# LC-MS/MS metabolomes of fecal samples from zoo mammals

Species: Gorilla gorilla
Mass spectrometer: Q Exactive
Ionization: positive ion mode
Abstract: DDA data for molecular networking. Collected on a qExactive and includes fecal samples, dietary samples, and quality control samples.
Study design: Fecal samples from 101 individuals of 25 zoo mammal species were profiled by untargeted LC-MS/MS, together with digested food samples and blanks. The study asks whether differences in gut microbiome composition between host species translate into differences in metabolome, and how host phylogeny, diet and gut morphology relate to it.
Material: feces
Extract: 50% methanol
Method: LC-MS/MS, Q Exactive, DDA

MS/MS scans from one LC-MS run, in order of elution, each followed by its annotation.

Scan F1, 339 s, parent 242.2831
242.284 100 (C16H36N+ (precursor)), 71.086 15 (C5H11+), 130.159 12 (C8H20N+), 57.070 11 (C4H9+)
Call: Ion formula C16H36N+; adduct and structure open. Confidence 1.00.

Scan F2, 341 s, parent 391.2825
327.268 100 (C23H35O+ loss of CH2O2 + H2O), 215.179 65 (C16H23+), 355.263 44 (C24H35O2+ loss of 2 H2O), 309.257 34 (C23H33+ loss of CH6O4), 337.252 21 (C24H33O+ loss of 3 H2O), 121.101 17 (C9H13+), 373.273 16 (C24H37O3+ loss of H2O), 147.117 15 (C11H15+), 107.086 14 (C8H11+), 261.185 13 (C17H25O2+), 319.242 12 (C24H31+ loss of H8O4), 201.164 12 (C15H21+), 161.133 11 (C12H17+), 95.086 11 (C7H11+)
Call: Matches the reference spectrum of 12-Ketolithocholic acid. Formula C24H38O4, ion [M+H]+, structure CC(CCC(=O)O)C1CCC2C3CCC4CC(O)CCC4(C)C3CC(=O)C12C.

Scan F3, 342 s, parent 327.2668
215.179 100 (C16H23+), 327.268 61 (C23H35O+ (precursor)), 309.257 43 (C23H33+ loss of H2O), 161.133 15 (C12H17+), 147.117 15 (C11H15+), 201.163 14 (C15H21+), 107.085 14 (C8H11+), 149.133 11 (C11H17+), 213.164 10 (C16H21+), 121.101 9 (C9H13+), 199.148 8 (C15H19+), 119.086 7 (C9H11+), 109.101 7 (C8H13+), 95.086 7 (C7H11+)
Call: Ion formula C23H35O+; adduct and structure open. Confidence 1.00.

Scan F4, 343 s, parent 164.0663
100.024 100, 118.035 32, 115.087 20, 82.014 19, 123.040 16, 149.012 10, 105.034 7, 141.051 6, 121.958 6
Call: Unassigned.

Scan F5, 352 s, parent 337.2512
337.253 100 (C24H33O+ (precursor)), 319.242 44 (C24H31+ loss of H2O), 255.174 24 (C18H23O+ loss of C6H10), 237.164 14 (C18H21+), 309.257 13 (C23H33+ loss of CO), 225.165 11 (C17H21+), 211.148 11 (C16H19+), 95.086 11 (C7H11+), 209.133 10 (C16H17+), 179.015 9, 281.191 9, 121.101 9 (C9H13+), 227.143 8 (C16H19O+), 159.117 8 (C12H15+)
Call: Ion formula C24H33O+; adduct and structure open. Confidence 0.90.

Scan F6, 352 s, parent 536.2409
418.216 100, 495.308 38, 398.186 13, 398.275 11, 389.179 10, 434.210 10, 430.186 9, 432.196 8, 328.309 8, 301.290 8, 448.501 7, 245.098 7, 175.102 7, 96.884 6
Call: Not annotated.

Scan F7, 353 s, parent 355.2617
355.263 100 (C24H35O2+ (precursor)), 309.257 54 (C23H33+ loss of CH2O2), 337.252 34 (C24H33O+ loss of H2O), 217.049 34, 147.117 20 (C11H15+), 215.179 20 (C16H23+), 199.148 18 (C15H19+), 161.132 17 (C12H17+), 145.101 16 (C11H13+), 319.242 15 (C24H31+ loss of 2 H2O), 259.169 14 (C17H23O2+ loss of C7H12), 109.101 14 (C8H13+), 149.132 14 (C11H17+), 245.153 14 (C16H21O2+)
Call: Ion formula C24H35O2+; adduct and structure open. Class: Steroids and steroid derivatives. Possibly formed in the source. Confidence 1.00.

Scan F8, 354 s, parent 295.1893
259.169 100 (C17H23O2+ loss of 2 H2O), 161.096 95 (C11H13O+), 107.085 80 (C8H11+), 212.977 75, 163.112 69 (C11H15O+), 230.987 45, 213.164 45 (C16H21+ loss of CH6O4), 241.159 42 (C17H21O+ loss of 3 H2O), 57.070 41 (C4H9+), 231.175 36 (C16H23O+ loss of CH2O2 + H2O), 221.153 34 (C14H21O2+ loss of C3H6O2), 115.086 34, 135.117 29 (C10H15+), 81.070 24 (C6H9+)
Call: Ion formula C17H27O4+; adduct and structure open. Confidence 0.99.

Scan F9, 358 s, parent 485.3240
441.299 100 (C28H41O4+ loss of C2H4O), 421.309 60 (C29H41O2+ loss of CH2O2 + H2O), 187.148 58 (C14H19+), 107.085 42 (C8H11+), 161.132 36 (C12H17+), 439.319 28, 119.086 27 (C9H11+), 367.263 22 (C25H35O2+), 123.080 19 (C8H11O+), 147.116 16 (C11H15+), 173.133 16 (C13H17+), 395.294 9 (C27H39O2+ loss of C3H6O3), 179.143 9 (C12H19O+), 259.169 9 (C17H23O2+)
Call: Ion formula C30H45O5+; adduct and structure open. Confidence 1.00.

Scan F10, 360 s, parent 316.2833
316.284 100 (C18H38NO3+ (precursor)), 116.071 63 (C5H10NO2+), 102.055 26 (C4H8NO2+), 298.274 5 (C18H36NO2+ loss of H2O), 57.070 3 (C4H9+)
Call: Ion formula C18H38NO3+; adduct and structure open. Confidence 1.00.

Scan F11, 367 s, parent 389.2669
325.252 100 (C23H33O+ loss of CH2O2 + H2O), 215.179 33 (C16H23+), 353.247 28 (C24H33O2+ loss of 2 H2O), 132.065 25, 371.258 18 (C24H35O3+ loss of H2O), 335.236 16 (C24H31O+ loss of 3 H2O), 86.060 10, 229.160 9 (C16H21O+), 307.243 8 (C23H31+ loss of CH6O4), 261.186 4 (C17H25O2+), 389.270 4 (C24H37O4+ (precursor)), 107.086 4 (C8H11+), 95.085 4 (C7H11+), 325.290 4
Call: Ion formula probably C24H37O4+. Confidence 0.82.

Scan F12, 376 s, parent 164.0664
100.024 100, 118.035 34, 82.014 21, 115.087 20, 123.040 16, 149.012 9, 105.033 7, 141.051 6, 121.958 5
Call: Unassigned.

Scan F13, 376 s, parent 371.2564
325.252 100 (C23H33O+ loss of CH2O2), 147.117 70 (C11H15+), 145.101 24 (C11H13+), 307.241 20 (C23H31+ loss of CH2O2 + H2O), 353.247 17 (C24H33O2+ loss of H2O), 371.257 15 (C24H35O3+ (precursor)), 335.236 12 (C24H31O+ loss of 2 H2O), 165.127 12 (C11H17O+), 199.148 10 (C15H19+), 161.132 9 (C12H17+), 211.148 8 (C16H19+), 213.163 7 (C16H21+), 159.117 6 (C12H15+), 197.132 5 (C15H17+)
Call: Ion formula C24H35O3+; adduct and structure open. Confidence 1.00.

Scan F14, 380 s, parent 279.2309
81.070 100 (C6H9+), 95.086 91 (C7H11+), 279.231 88 (C18H31O2+ (precursor)), 147.117 60 (C11H15+), 99.080 58 (C6H11O+), 71.086 57 (C5H11+), 67.054 57 (C5H7+), 121.101 54 (C9H13+), 109.101 48 (C8H13+), 93.070 42 (C7H9+), 261.221 36 (C18H29O+ loss of H2O), 123.117 31 (C9H15+), 69.070 30 (C5H9+), 149.024 29
Call: Ion formula C18H31O2+; adduct and structure open. Confidence 1.00.

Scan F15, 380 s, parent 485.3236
441.299 100 (C28H41O4+ loss of C2H4O), 123.081 13 (C8H11O+), 299.257 12 (C18H35O3+), 423.288 10 (C28H39O3+ loss of C2H6O2), 421.308 4, 175.148 4 (C13H19+), 95.086 4 (C7H11+), 187.148 4 (C14H19+), 395.292 4
Call: Ion formula C30H45O5+; adduct and structure open. Confidence 0.99.

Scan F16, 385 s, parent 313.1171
217.050 100 (C12H9O4+ loss of C5H8N2), 199.039 39 (C12H7O3+), 84.960 15, 240.066 11 (C14H10NO3+ loss of C3H7NO), 235.060 9, 236.938 4
Call: Level 4: C17H16N2O4 | [M+H]+.

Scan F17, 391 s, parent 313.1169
217.049 100 (C12H9O4+ loss of C5H8N2), 199.039 42 (C12H7O3+), 84.960 14, 240.065 12 (C14H10NO3+ loss of C3H7NO), 235.060 9
Call: Ion C17H17N2O4+; neutral C17H16N2O4, RDBE 11; structure open.

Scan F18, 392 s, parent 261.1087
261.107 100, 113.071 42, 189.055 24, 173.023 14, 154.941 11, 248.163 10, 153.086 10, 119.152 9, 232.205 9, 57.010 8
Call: Unassigned.

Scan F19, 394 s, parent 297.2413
113.096 100 (C7H13O+), 85.101 82 (C6H13+), 57.070 71 (C4H9+), 95.085 68 (C7H11+), 81.070 67 (C6H9+), 67.054 55 (C5H7+), 109.101 52 (C8H13+), 135.117 51 (C10H15+), 279.231 49 (C18H31O2+ loss of H2O), 133.101 42 (C10H13+), 127.112 39 (C8H15O+), 201.072 33, 121.101 32 (C9H13+), 149.133 29 (C11H17+)
Call: Ion formula C18H33O3+; adduct and structure open. Confidence 1.00.

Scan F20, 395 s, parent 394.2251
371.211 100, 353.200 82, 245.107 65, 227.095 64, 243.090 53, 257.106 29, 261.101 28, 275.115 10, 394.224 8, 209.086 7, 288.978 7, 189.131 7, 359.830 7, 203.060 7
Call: No annotation.

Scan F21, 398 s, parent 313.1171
217.049 100 (C12H9O4+ loss of C5H8N2), 199.039 41 (C12H7O3+), 84.960 14, 240.065 11 (C14H10NO3+ loss of C3H7NO), 235.059 9, 236.937 4, 189.055 4 (C11H9O3+)
Call: Formula only (level 4): C17H16N2O4, [M+H]+.

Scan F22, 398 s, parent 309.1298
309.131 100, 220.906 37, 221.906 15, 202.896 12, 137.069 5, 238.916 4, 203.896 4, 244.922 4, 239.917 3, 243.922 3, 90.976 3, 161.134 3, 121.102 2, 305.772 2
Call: No confident match or formula.

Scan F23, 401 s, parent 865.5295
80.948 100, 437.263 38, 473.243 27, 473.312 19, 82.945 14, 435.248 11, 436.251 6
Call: No confident match or formula.

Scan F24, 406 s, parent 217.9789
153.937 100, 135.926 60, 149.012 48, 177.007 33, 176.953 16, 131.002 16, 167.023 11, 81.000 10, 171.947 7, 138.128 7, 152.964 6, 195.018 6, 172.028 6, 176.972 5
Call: Unknown.

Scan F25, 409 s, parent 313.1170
217.049 100 (C12H9O4+ loss of C5H8N2), 199.039 35 (C12H7O3+), 240.065 15 (C14H10NO3+ loss of C3H7NO), 235.060 13, 84.960 13
Call: Formula C17H16N2O4 ([M+H]+), rings plus double bonds: 11. No structure assigned.

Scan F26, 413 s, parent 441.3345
133.101 100 (C10H13+), 134.109 55 (C10H14+•), 147.117 47 (C11H15+), 187.149 43 (C14H19+), 119.085 42 (C9H11+), 107.086 39 (C8H11+), 201.164 34 (C15H21+), 161.133 30 (C12H17+), 368.270 30 (C25H36O2+•), 159.117 29 (C12H15+), 121.101 25 (C9H13+), 109.101 25 (C8H13+), 423.323 25, 369.274 14
Call: Ion formula C29H45O3+; adduct and structure open. Confidence 1.00.

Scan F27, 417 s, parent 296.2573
127.112 100 (C8H15O+), 57.070 88 (C4H9+), 109.101 43 (C8H13+), 201.072 43, 169.123 37 (C10H17O2+), 135.117 36 (C10H15+), 215.011 36, 113.071 31, 279.231 31 (C18H31O2+ loss of NH3), 95.086 23 (C7H11+), 67.054 20 (C5H7+), 81.070 18 (C6H9+), 233.022 18, 228.021 17
Call: Ion formula C18H34NO2+; adduct and structure open. Confidence 0.99.

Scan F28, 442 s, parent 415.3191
397.310 100 (C27H41O2+ loss of H2O), 199.148 20 (C15H19+), 227.179 19 (C17H23+), 213.164 18 (C16H21+), 119.086 16 (C9H11+), 303.232 14 (C20H31O2+), 241.195 12 (C18H25+), 107.085 12 (C8H11+), 159.117 12 (C12H15+), 255.211 12 (C19H27+), 145.101 10 (C11H13+), 95.086 6 (C7H11+), 97.101 6 (C7H13+), 131.086 5 (C10H11+)
Call: Ion formula C27H43O3+; adduct and structure open. Confidence 1.00.

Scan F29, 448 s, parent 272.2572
272.258 100 (C16H34NO2+ (precursor)), 244.263 94 (C15H34NO+ loss of CO), 254.247 76 (C16H32NO+ loss of H2O), 62.060 59 (C2H8NO+), 113.071 40, 71.086 33 (C5H11+), 90.055 31 (C3H8NO2+), 57.070 29 (C4H9+), 72.045 27 (C3H6NO+), 230.248 27 (C14H32NO+ loss of C2H2O), 85.101 20 (C6H13+), 95.086 7 (C7H11+), 184.889 6, 201.091 6
Call: [M+H]+ of NAE 14:0, C16H33NO2 (rule-based lipid annotation).

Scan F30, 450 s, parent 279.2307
95.086 100 (C7H11+), 81.070 75 (C6H9+), 109.101 54 (C8H13+), 279.232 44 (C18H31O2+ (precursor)), 149.023 33, 67.054 30 (C5H7+), 261.221 28 (C18H29O+ loss of H2O), 121.101 23 (C9H13+), 123.117 22 (C9H15+), 135.117 16 (C10H15+), 69.070 15 (C5H9+), 107.086 15 (C8H11+), 93.070 14 (C7H9+), 83.085 13 (C6H11+)
Call: Ion formula C18H31O2+; adduct and structure open. Confidence 1.00.

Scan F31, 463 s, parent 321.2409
303.232 100 (C20H31O2+ loss of H2O), 95.085 47 (C7H11+), 125.060 43 (C7H9O2+), 143.070 40 (C7H11O3+), 81.070 38 (C6H9+), 285.220 35 (C20H29O+ loss of 2 H2O), 149.133 32 (C11H17+), 135.117 31 (C10H15+), 147.117 28 (C11H15+), 121.101 26 (C9H13+), 257.226 25 (C19H29+ loss of CH2O2 + H2O), 161.132 25 (C12H17+), 109.101 24 (C8H13+), 115.075 23 (C6H11O2+)
Call: Ion formula C20H33O3+; adduct and structure open. Confidence 1.00.

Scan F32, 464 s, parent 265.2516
265.252 100 (C18H33O+ (precursor)), 95.085 94 (C7H11+), 83.085 91 (C6H11+), 97.101 90 (C7H13+), 69.070 82 (C5H9+), 81.070 79 (C6H9+), 135.117 76 (C10H15+), 247.242 74 (C18H31+ loss of H2O), 109.101 69 (C8H13+), 121.101 60 (C9H13+), 149.133 49 (C11H17+), 201.072 48, 111.117 45 (C8H15+), 107.086 34 (C8H11+)
Call: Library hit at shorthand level: FA 18:1 | C18H34O2 | [M+H-H2O]+.

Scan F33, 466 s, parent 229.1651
115.087 100 (C5H11N2O+), 164.985 40, 188.000 26, 116.952 12, 163.965 12, 165.963 9, 127.964 8, 121.972 7, 202.087 6, 145.955 6, 168.201 6, 61.954 5, 59.090 5
Call: Ion formula C10H21N4O2+; adduct and structure open. Confidence 0.99.
